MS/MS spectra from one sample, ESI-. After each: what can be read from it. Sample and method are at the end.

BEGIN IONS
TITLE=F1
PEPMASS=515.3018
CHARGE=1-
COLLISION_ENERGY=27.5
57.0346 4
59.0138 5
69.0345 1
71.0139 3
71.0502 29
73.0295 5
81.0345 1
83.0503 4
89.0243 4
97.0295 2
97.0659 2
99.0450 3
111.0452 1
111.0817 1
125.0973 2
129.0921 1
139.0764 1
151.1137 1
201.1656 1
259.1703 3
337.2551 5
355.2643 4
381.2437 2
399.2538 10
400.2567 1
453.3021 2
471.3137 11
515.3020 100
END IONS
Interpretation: Likely formula C30H44O7 ([M-H]-, ion C30H43O7-).
Fragment ions: 57.0346 C3H5O-; 59.0138 C2H3O2-; 71.0139 C3H3O2-; 71.0502 C4H7O-; 73.0295 C3H5O2-; 81.0345 C5H5O-; 83.0503 C5H7O-; 89.0243 C3H5O3-; 97.0295 C5H5O2-; 97.0659 C6H9O-; 99.0450 C5H7O2-; 111.0817 C7H11O-; 125.0973 C8H13O-; 139.0764 C8H11O2-; 201.1656 C15H21-; 259.1703 C17H23O2-; 337.2551 C24H33O- loss of C6H10O6; 355.2643 C24H35O2- loss of C6H8O5; 381.2437 C25H33O3- loss of C5H10O4; 399.2538 C25H35O4- loss of C5H8O3; 453.3021 C29H41O4- loss of CH2O3; 471.3137 C29H43O5- loss of CO2; 515.3020 C30H43O7- (precursor)

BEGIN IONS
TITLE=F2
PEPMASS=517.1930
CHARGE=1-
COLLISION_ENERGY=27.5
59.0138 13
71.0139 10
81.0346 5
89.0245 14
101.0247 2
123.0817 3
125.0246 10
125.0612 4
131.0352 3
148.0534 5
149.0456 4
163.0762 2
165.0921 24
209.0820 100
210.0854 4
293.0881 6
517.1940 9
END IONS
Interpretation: Composition C23H33O13-; not identified further. Class: Organooxygen compounds.
Fragment ions: 59.0138 C2H3O2-; 71.0139 C3H3O2-; 81.0346 C5H5O-; 89.0245 C3H5O3-; 125.0246 C6H5O3-; 165.0921 C10H13O2-; 209.0820 C11H13O4-; 293.0881 C11H17O9-; 517.1940 C23H33O13- (precursor)

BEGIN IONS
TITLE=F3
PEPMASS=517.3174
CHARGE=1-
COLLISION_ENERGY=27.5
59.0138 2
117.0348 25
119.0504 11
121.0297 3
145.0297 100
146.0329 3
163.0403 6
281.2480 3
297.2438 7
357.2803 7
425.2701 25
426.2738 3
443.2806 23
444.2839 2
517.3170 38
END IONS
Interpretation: Composition C30H45O7-; not identified further.
Fragment ions: 117.0348 C8H5O-; 119.0504 C8H7O-; 145.0297 C9H5O2-; 163.0403 C9H7O3-; 297.2438 C18H33O3-; 357.2803 C24H37O2- loss of C6H8O5; 425.2701 C27H37O4- loss of C3H8O3; 443.2806 C27H39O5- loss of C3H6O2; 517.3170 C30H45O7- (precursor)

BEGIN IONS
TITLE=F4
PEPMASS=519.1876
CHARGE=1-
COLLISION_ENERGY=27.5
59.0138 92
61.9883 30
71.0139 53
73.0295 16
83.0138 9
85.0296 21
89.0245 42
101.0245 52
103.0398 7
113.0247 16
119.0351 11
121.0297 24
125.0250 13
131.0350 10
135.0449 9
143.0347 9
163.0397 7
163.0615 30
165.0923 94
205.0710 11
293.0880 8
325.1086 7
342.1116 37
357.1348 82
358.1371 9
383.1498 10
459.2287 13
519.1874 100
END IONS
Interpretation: Composition C26H31O11-; not identified further.
Fragment ions: 59.0138 C2H3O2-; 71.0139 C3H3O2-; 73.0295 C3H5O2-; 83.0138 C4H3O2-; 85.0296 C4H5O2-; 89.0245 C3H5O3-; 101.0245 C4H5O3-; 103.0398 C4H7O3-; 113.0247 C5H5O3-; 119.0351 C4H7O4-; 121.0297 C7H5O2-; 125.0250 C6H5O3-; 131.0350 C5H7O4-; 135.0449 C8H7O2-; 143.0347 C6H7O4-; 163.0397 C9H7O3-; 163.0615 C6H11O5-; 165.0923 C10H13O2-; 293.0880 C11H17O9-; 325.1086 C19H17O5- loss of C7H14O6; 342.1116 C19H18O6-•; 357.1348 C20H21O6- loss of C6H10O5; 383.1498 C22H23O6- loss of C4H8O5; 519.1874 C26H31O11- (precursor)

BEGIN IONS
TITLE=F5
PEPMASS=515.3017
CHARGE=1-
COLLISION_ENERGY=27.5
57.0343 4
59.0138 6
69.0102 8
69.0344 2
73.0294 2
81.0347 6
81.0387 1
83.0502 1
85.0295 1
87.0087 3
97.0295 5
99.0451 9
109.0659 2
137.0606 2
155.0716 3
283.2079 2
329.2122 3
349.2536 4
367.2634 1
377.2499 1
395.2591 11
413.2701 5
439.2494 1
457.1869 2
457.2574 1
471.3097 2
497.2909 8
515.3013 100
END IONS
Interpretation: Likely formula C30H44O7 ([M-H]-, ion C30H43O7-).
Fragment ions: 57.0343 C3H5O-; 59.0138 C2H3O2-; 69.0344 C4H5O-; 73.0294 C3H5O2-; 81.0347 C5H5O-; 83.0502 C5H7O-; 85.0295 C4H5O2-; 87.0087 C3H3O3-; 97.0295 C5H5O2-; 99.0451 C5H7O2-; 109.0659 C7H9O-; 137.0606 C8H9O2-; 155.0716 C8H11O3-; 283.2079 C20H27O-; 329.2122 C21H29O3- loss of C9H14O4; 349.2536 C25H33O- loss of C5H10O6; 377.2499 C26H33O2- loss of C4H10O5; 395.2591 C26H35O3- loss of C4H8O4; 413.2701 C26H37O4- loss of C4H6O3; 439.2494 C27H35O5- loss of C3H8O2; 497.2909 C30H41O6- loss of H2O; 515.3013 C30H43O7- (precursor)

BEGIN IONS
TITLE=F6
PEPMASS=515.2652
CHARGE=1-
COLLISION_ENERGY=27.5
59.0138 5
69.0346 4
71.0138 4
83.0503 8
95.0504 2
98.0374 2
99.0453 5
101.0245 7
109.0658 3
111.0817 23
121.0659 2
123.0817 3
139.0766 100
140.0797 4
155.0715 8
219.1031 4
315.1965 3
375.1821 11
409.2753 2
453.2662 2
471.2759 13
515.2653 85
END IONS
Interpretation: Likely formula C29H40O8 ([M-H]-, ion C29H39O8-).
Fragment ions: 59.0138 C2H3O2-; 83.0503 C5H7O-; 99.0453 C5H7O2-; 101.0245 C4H5O3-; 111.0817 C7H11O-; 139.0766 C8H11O2-; 155.0715 C8H11O3-; 375.1821 C21H27O6- loss of C8H12O2; 471.2759 C28H39O6- loss of CO2; 515.2653 C29H39O8- (precursor)

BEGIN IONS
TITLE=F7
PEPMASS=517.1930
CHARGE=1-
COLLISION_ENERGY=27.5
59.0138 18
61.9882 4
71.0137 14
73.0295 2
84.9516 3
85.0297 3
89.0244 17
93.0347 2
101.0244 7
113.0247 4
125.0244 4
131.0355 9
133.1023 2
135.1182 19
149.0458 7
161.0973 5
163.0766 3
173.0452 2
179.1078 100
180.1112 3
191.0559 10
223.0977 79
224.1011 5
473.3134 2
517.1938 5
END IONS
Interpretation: Composition C23H33O13-; not identified further.
Fragment ions: 59.0138 C2H3O2-; 71.0137 C3H3O2-; 89.0244 C3H5O3-; 101.0244 C4H5O3-; 113.0247 C5H5O3-; 131.0355 C5H7O4-; 135.1182 C10H15-; 149.0458 C5H9O5-; 161.0973 C11H13O-; 179.1078 C11H15O2-; 191.0559 C7H11O6-; 223.0977 C12H15O4-; 517.1938 C23H33O13- (precursor)

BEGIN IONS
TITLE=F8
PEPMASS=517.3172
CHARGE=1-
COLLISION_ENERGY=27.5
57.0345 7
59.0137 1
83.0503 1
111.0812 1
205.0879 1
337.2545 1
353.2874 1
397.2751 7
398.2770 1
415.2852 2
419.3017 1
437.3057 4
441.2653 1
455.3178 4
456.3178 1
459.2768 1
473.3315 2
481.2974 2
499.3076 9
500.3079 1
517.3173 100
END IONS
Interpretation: Likely formula C30H46O7 ([M-H]-, ion C30H45O7-).
Fragment ions: 57.0345 C3H5O-; 59.0137 C2H3O2-; 83.0503 C5H7O-; 111.0812 C7H11O-; 205.0879 C12H13O3-; 337.2545 C24H33O- loss of C6H12O6; 397.2751 C26H37O3- loss of C4H8O4; 415.2852 C26H39O4- loss of C4H6O3; 437.3057 C29H41O3- loss of CH4O4; 441.2653 C27H37O5- loss of C3H8O2; 455.3178 C29H43O4- loss of CH2O3; 459.2768 C27H39O6- loss of C3H6O; 481.2974 C30H41O5- loss of 2 H2O; 499.3076 C30H43O6- loss of H2O; 517.3173 C30H45O7- (precursor)

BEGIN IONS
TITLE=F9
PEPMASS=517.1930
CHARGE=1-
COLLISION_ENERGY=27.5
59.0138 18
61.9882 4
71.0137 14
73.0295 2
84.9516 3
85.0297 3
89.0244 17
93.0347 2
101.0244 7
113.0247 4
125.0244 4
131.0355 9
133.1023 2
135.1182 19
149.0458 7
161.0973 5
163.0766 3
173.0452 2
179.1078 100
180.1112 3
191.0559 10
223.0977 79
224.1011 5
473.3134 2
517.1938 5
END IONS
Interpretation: Composition C23H33O13-; not identified further.
Fragment ions: 59.0138 C2H3O2-; 71.0137 C3H3O2-; 89.0244 C3H5O3-; 101.0244 C4H5O3-; 113.0247 C5H5O3-; 131.0355 C5H7O4-; 135.1182 C10H15-; 149.0458 C5H9O5-; 161.0973 C11H13O-; 179.1078 C11H15O2-; 191.0559 C7H11O6-; 223.0977 C12H15O4-; 517.1938 C23H33O13- (precursor)

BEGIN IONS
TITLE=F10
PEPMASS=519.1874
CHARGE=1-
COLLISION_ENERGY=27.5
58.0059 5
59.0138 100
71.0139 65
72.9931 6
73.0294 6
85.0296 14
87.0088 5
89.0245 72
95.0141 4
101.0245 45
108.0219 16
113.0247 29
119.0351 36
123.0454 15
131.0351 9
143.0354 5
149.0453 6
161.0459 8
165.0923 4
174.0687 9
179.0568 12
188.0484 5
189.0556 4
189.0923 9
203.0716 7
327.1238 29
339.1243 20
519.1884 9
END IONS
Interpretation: Likely formula C26H32O11 ([M-H]-, ion C26H31O11-).
Fragment ions: 59.0138 C2H3O2-; 71.0139 C3H3O2-; 72.9931 C2HO3-; 73.0294 C3H5O2-; 85.0296 C4H5O2-; 87.0088 C3H3O3-; 89.0245 C3H5O3-; 95.0141 C5H3O2-; 101.0245 C4H5O3-; 108.0219 C6H4O2-•; 113.0247 C5H5O3-; 119.0351 C4H7O4-; 123.0454 C7H7O2-; 131.0351 C5H7O4-; 143.0354 C6H7O4-; 149.0453 C5H9O5-; 161.0459 C6H9O5-; 179.0568 C6H11O6-; 189.0556 C11H9O3-; 189.0923 C12H13O2-; 203.0716 C12H11O3-; 327.1238 C19H19O5- loss of C7H12O6; 339.1243 C20H19O5- loss of C6H12O6; 519.1884 C26H31O11- (precursor)

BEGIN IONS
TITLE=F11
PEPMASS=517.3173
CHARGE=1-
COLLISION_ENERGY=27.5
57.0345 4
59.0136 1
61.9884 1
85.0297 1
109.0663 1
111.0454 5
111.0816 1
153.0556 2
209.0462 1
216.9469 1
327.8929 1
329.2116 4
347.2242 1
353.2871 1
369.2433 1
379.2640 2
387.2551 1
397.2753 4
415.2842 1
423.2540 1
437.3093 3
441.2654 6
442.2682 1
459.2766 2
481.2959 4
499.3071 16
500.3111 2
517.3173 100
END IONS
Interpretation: Likely formula C30H46O7 ([M-H]-, ion C30H45O7-).
Fragment ions: 57.0345 C3H5O-; 59.0136 C2H3O2-; 85.0297 C4H5O2-; 109.0663 C7H9O-; 111.0454 C6H7O2-; 153.0556 C8H9O3-; 347.2242 C21H31O4- loss of C9H14O3; 369.2433 C24H33O3- loss of C6H12O4; 379.2640 C26H35O2- loss of C4H10O5; 397.2753 C26H37O3- loss of C4H8O4; 423.2540 C27H35O4- loss of C3H10O3; 441.2654 C27H37O5- loss of C3H8O2; 459.2766 C27H39O6- loss of C3H6O; 481.2959 C30H41O5- loss of 2 H2O; 499.3071 C30H43O6- loss of H2O; 517.3173 C30H45O7- (precursor)
Ranked candidates for C30H46O7 [M-H]-: 16% Cucurbitacin F, CC(C)(O)C=CC(=O)C(C)(O)C1C(O)CC2(C)C3CC=C4C(CC(O)C(O)C4(C)C)C3(C)C(=O)CC12C; 5% Ganoderic Acid C2, CC(CC(=O)CC(C)C1CC(O)C2(C)C3=C(C(=O)CC12C)C1(C)CCC(O)C(C)(C)C1CC3O)C(=O)O; 79% something else

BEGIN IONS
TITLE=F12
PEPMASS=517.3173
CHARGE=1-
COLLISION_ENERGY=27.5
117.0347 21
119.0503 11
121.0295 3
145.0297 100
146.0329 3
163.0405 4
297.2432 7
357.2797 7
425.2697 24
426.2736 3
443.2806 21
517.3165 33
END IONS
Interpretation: Composition C30H45O7-; not identified further.
Fragment ions: 117.0347 C8H5O-; 119.0503 C8H7O-; 145.0297 C9H5O2-; 163.0405 C9H7O3-; 297.2432 C18H33O3-; 357.2797 C24H37O2- loss of C6H8O5; 425.2697 C27H37O4- loss of C3H8O3; 443.2806 C27H39O5- loss of C3H6O2; 517.3165 C30H45O7- (precursor)

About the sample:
Source given for the study: Schisandra chinensis
Instrument: Q Exactive
Title: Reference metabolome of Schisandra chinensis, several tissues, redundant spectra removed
